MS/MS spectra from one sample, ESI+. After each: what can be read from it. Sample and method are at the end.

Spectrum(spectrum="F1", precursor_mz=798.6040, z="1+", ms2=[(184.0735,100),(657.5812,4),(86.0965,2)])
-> Tentative composition C45H85NO8P+.
Peak assignments: 657.5812: C43H77O4+ | 184.0735: C5H15NO4P+

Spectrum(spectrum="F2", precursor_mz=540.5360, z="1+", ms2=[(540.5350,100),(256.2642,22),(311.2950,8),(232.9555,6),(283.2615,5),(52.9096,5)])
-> Composition C34H70NO3+; not identified further. Confidence 0.98.
Chance of each structure for C34H69NO3 [M+H]+: N-[(2S,3S,4R)-3,4-dihydroxyoctadecan-2-yl]hexadecanamide, CCCCCCCCCCCCCCCC(=O)NC(C)C(O)C(O)CCCCCCCCCCCCCC: 4% | 2-[dodecyl(2-hydroxyethyl)amino]ethyl octadecanoate, CCCCCCCCCCCCCCCCCC(=O)OCCN(CCO)CCCCCCCCCCCC: 4% | N-[(2S,3S,5S)-3,5-dihydroxyoctadecan-2-yl]hexadecanamide, CCCCCCCCCCCCCCCC(=O)NC(C)C(O)CC(O)CCCCCCCCCCCCC: 3% | none of these: 89%
Peak assignments: 540.5350: precursor | 311.2950: C20H39O2+ | 256.2642: C16H34NO+

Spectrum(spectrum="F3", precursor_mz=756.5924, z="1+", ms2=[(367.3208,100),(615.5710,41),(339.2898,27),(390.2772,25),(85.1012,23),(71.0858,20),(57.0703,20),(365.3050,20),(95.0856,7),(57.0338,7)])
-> C43H83NO7P+; most likely C43H82NO7P as [M+H]+. No structure assigned. Confidence 0.94.
Peak assignments: 615.5710: C41H75O3+ | 390.2772: C20H41NO4P+ | 367.3208: C23H43O3+ | 365.3050: C23H41O3+ | 339.2898: C21H39O3+ | 95.0856: C7H11+ | 85.1012: C6H13+ | 71.0858: C5H11+ | 57.0703: C4H9+ | 57.0338: C3H5O+

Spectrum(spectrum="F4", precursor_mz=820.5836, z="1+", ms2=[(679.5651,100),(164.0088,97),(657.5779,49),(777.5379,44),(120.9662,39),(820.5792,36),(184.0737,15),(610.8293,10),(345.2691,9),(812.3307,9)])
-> Composition C45H84NNaO8P+; not identified further. Confidence 0.94.
Peak assignments: 820.5792: precursor | 777.5379: C43H79NaO8P+ (loss of C2H5N) | 657.5779: C41H78NaO4+ | 164.0088: C2H8NNaO4P+

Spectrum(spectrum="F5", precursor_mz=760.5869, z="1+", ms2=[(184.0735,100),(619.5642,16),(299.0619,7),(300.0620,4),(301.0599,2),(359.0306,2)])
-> Composition C42H83NO8P+; not identified further. Confidence 1.00.
Peak assignments: 619.5642: C40H75O4+ | 184.0735: C5H15NO4P+

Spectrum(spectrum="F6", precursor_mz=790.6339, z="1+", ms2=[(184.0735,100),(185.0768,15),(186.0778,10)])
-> Fragments are those of a phosphatidylcholine. Mass fits PC 36:0, C44H88NO8P, as [M+H]+.
Peak assignments: 184.0735: C5H15NO4P+

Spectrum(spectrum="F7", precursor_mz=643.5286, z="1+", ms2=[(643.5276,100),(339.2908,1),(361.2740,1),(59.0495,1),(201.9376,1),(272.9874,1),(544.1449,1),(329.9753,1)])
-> Tentative composition C39H72NaO5+.
Peak assignments: 643.5276: precursor | 361.2740: C23H37O3+ | 339.2908: C21H39O3+ | 59.0495: C3H7O+

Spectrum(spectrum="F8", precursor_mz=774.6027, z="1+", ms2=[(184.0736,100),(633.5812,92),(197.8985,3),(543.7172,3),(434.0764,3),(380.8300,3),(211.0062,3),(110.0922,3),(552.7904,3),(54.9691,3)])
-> Composition C43H85NO8P+; not identified further. Likely class: Glycerophospholipids. Confidence 0.97.
Peak assignments: 633.5812: C41H77O4+ | 184.0736: C5H15NO4P+

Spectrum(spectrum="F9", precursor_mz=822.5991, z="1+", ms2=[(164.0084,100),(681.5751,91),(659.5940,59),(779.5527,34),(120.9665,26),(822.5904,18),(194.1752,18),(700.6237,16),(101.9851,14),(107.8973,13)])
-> Lipid PE 40:2 (C45H86NO8P, [M+Na]+); chains and positions are not fixed. This ion alone may not settle the call. Confidence 0.93.
Peak assignments: 822.5904: precursor | 700.6237: C43H83NNaO4+ | 659.5940: C41H80NaO4+ | 164.0084: C2H8NNaO4P+

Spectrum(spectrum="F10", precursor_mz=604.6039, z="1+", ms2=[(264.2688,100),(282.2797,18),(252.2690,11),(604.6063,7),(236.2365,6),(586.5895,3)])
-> Composition C40H78NO2+; not identified further. Confidence 1.00.
Peak assignments: 604.6063: precursor | 282.2797: C18H36NO+ | 264.2688: C18H34N+ | 252.2690: C17H34N+ | 236.2365: C16H30N+

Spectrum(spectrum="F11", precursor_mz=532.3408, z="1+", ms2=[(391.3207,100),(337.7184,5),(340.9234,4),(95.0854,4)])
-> Composition C27H51NO7P+; not identified further. Confidence 0.92.
Peak assignments: 391.3207: C25H43O3+

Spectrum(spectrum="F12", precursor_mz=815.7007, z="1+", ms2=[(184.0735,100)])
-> C47H96N2O6P+; most likely C47H95N2O6P as [M+H]+. No structure assigned. Confidence 0.95.
Peak assignments: 184.0735: C5H15NO4P+

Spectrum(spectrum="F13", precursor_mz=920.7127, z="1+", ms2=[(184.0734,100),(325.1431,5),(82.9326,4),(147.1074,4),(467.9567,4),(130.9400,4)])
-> Level 3: PC 46:5 | C54H98NO8P | [M+H]+. Sum composition; the individual chains are not resolved.
Peak assignments: 325.1431: C20H21O4+ | 184.0734: C5H15NO4P+

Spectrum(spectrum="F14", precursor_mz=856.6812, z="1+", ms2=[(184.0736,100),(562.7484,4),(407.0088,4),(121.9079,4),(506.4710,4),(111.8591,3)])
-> Composition C49H95NO8P+; not identified further. Confidence 0.94.
Peak assignments: 184.0736: C5H15NO4P+

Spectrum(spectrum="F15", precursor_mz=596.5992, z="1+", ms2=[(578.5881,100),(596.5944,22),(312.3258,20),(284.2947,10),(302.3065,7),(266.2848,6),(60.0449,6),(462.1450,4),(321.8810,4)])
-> Lipid Cer 38:0;O2 (C38H77NO3, [M+H]+), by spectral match.
Peak assignments: 596.5944: precursor | 578.5881: C38H76NO2+ (loss of H2O) | 312.3258: C20H42NO+ | 302.3065: C18H40NO2+ | 284.2947: C18H38NO+ | 266.2848: C18H36N+

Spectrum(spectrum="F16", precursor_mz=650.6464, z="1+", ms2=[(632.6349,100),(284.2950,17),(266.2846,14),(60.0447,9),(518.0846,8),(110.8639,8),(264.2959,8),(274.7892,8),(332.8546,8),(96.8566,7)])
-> C42H84NO3+; most likely C42H83NO3 as [M+H]+. No structure assigned. Confidence 0.97.
Peak assignments: 632.6349: C42H82NO2+ (loss of H2O) | 284.2950: C18H38NO+ | 266.2846: C18H36N+ | 60.0447: C2H6NO+

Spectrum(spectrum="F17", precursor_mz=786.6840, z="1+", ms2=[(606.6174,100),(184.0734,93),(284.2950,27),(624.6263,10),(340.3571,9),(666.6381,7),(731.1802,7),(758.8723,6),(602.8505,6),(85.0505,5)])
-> C46H91NO8, seen as [M+H]+: HexCer 40:0;O2. Only the total of carbons and double bonds is known.
Peak assignments: 606.6174: C40H80NO2+ | 340.3571: C22H46NO+ | 284.2950: C18H38NO+ | 184.0734: C9H12O4+•

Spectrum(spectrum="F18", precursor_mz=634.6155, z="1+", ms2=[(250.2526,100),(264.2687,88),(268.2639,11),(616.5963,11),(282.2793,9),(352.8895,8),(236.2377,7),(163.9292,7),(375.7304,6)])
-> Fragments are those of a ceramide. Mass fits Cer 41:2;O2, C41H79NO3, as [M+H]+.
Peak assignments: 282.2793: C18H36NO+ | 268.2639: C17H34NO+ | 264.2687: C18H34N+ | 250.2526: C17H32N+ | 236.2377: C16H30N+

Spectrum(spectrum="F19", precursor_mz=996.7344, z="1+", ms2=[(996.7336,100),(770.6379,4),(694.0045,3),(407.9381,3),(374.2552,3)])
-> Lipid Hex2Cer 42:1;O2 (C54H103NO13, [M+Na]+); chains and positions are not fixed. This ion alone may not settle the call. Confidence 0.93.
Peak assignments: 996.7336: precursor | 770.6379: C47H87NaO6+• | 374.2552: C19H36NO6+

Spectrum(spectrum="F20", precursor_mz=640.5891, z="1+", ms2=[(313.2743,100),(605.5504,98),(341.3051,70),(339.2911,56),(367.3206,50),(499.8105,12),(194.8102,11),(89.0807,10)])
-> diacylglycerol; DG 36:1; C39H74O5; [M+NH4]+.
Peak assignments: 605.5504: C39H73O4+ (loss of H2O + NH3) | 367.3206: C23H43O3+ | 341.3051: C21H41O3+ | 339.2911: C21H39O3+ | 313.2743: C19H37O3+

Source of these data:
Species: Homo sapiens
MS platform: Thermo Q Exactive Orbitrap
Preparation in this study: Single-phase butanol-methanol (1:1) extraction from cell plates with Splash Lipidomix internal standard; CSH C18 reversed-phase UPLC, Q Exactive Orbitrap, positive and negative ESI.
Material: LNCaP AI cells
Extract: butanol-methanol (1:1)
Strain: LNCaP AI
Method: positive polarity, reversed-phase C18
Sample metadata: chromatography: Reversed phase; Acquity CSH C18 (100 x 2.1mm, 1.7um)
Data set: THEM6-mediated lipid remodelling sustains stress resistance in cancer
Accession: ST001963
